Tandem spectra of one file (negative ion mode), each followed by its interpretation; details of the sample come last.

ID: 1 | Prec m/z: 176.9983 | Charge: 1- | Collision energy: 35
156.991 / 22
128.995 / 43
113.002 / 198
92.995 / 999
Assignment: Ion formula C4H2F5O2-; adduct and structure open. Elutes at 11.8 min.
Annotated peaks: m/z 92.995 C3F3- loss of CH2F2O2 | m/z 113.002 C3HF4- loss of CHFO2

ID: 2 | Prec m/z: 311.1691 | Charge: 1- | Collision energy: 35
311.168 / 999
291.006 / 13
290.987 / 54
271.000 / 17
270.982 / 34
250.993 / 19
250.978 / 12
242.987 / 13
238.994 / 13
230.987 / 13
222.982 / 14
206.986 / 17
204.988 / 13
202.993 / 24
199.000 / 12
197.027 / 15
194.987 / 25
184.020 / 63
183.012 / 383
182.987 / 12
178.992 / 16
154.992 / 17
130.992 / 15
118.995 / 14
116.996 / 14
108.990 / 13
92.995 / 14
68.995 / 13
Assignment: Likely formula C17H28O3S ([M-H]-, ion C17H27O3S-). Likely class: Benzene and substituted derivatives. Elutes at 11.8 min.
Annotated peaks: m/z 183.012 C8H7O3S- loss of C9H20 | m/z 184.020 C8H8O3S-• | m/z 311.168 C17H27O3S- (precursor)

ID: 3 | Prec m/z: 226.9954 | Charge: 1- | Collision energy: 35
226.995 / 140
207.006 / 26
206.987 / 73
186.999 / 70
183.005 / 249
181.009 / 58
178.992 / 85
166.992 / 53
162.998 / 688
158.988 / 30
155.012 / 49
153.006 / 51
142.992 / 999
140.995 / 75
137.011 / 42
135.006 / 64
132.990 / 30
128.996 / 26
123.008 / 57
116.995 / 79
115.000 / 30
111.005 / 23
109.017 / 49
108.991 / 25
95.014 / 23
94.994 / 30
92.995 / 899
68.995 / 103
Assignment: Ion formula C5H2F7O2-; adduct and structure open. Elutes at 11.8 min.
Annotated peaks: m/z 68.995 CF3- loss of C4H2F4O2 | m/z 92.995 C3F3- loss of C2H2F4O2 | m/z 116.995 C5F3- loss of H2F4O2 | m/z 142.992 C4F5- loss of CH2F2O2 | m/z 162.998 C4HF6- loss of CHFO2 | m/z 166.992 C3HF6O- loss of C2HFO | m/z 178.992 C4HF6O- loss of CHFO | m/z 183.005 C4H2F7- loss of CO2 | m/z 206.987 C5HF6O2- loss of HF | m/z 226.995 C5H2F7O2- (precursor)

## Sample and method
Sample origin: Homo sapiens
Instrument: Thermo Orbitrap Fusion Lumos Tribrid
Preparation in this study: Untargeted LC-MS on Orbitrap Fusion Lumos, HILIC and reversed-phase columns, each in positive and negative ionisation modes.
Sample: clinical group: leukemia; method: reversed-phase negative mode; material: pre-infusion CD19 CAR-T cells; outcome: Long term responders; sample source: CAR-T cells
Dataset: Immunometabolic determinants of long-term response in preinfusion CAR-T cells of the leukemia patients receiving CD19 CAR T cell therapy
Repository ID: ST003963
